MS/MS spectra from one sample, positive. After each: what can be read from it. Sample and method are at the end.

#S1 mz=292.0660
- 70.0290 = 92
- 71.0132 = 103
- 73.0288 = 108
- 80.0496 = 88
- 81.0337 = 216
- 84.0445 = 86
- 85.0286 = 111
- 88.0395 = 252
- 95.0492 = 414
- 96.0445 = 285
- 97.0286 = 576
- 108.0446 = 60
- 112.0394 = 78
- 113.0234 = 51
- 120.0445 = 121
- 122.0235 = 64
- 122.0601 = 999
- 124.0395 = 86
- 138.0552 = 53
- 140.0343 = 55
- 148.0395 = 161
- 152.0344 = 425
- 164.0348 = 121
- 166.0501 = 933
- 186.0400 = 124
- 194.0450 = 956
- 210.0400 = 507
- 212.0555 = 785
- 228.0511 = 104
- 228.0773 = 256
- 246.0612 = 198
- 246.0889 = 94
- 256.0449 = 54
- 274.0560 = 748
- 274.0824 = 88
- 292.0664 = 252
Level 4: C10H14NO9+. Retention 4.4 min.
Fragment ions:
m/z 292.0664 precursor
m/z 274.0560 C10H12NO8+
m/z 256.0449 C10H10NO7+
m/z 246.0612 C9H12NO7+
m/z 228.0511 C9H10NO6+
m/z 212.0555 C9H10NO5+
m/z 210.0400 C9H8NO5+
m/z 194.0450 C9H8NO4+
m/z 186.0400 C7H8NO5+
m/z 166.0501 C8H8NO3+
m/z 164.0348 C8H6NO3+
m/z 152.0344 C7H6NO3+
m/z 148.0395 C8H6NO2+
m/z 140.0343 C6H6NO3+
m/z 138.0552 C7H8NO2+
m/z 124.0395 C6H6NO2+
m/z 122.0601 C7H8NO+
m/z 122.0235 C6H4NO2+
m/z 120.0445 C7H6NO+
m/z 113.0234 C5H5O3+
m/z 112.0394 C5H6NO2+
m/z 108.0446 C6H6NO+
m/z 97.0286 C5H5O2+
m/z 96.0445 C5H6NO+
m/z 95.0492 C6H7O+
m/z 88.0395 C3H6NO2+
m/z 85.0286 C4H5O2+
m/z 84.0445 C4H6NO+
m/z 81.0337 C5H5O+
m/z 80.0496 C5H6N+
m/z 73.0288 C3H5O2+
m/z 71.0132 C3H3O2+
m/z 70.0290 C3H4NO+

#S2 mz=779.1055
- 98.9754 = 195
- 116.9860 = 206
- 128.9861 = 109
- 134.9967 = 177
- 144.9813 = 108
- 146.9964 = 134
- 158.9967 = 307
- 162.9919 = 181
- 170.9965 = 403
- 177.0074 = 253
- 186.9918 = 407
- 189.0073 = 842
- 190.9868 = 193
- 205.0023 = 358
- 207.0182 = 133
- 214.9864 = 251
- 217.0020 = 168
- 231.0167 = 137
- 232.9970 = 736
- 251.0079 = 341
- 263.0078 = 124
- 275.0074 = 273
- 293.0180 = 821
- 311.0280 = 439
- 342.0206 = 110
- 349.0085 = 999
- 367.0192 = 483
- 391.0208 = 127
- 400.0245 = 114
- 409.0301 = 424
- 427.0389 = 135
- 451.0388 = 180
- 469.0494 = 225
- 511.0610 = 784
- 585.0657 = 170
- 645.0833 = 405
Unassigned. Retention 4.3 min.

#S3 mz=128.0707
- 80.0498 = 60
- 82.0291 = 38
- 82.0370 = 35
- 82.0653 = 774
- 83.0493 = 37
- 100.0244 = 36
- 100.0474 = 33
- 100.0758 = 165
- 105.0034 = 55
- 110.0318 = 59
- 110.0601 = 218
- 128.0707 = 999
The ion is C6H10NO2+. Confidence 1.00. Retention 4.4 min.
Fragment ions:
m/z 128.0707 precursor
m/z 110.0601 C6H8NO+
m/z 100.0758 C5H10NO+
m/z 83.0493 C5H7O+
m/z 82.0653 C5H8N+
m/z 82.0291 C4H4NO+
m/z 80.0498 C5H6N+

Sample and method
Source: Solanum lycopersicum
Acquired on: Q Exactive
Material: Placenta
Method: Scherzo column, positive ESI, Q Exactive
Extract: methanol-water (1:1)
Dataset: Tomato Endophyte Positive Mode
MassIVE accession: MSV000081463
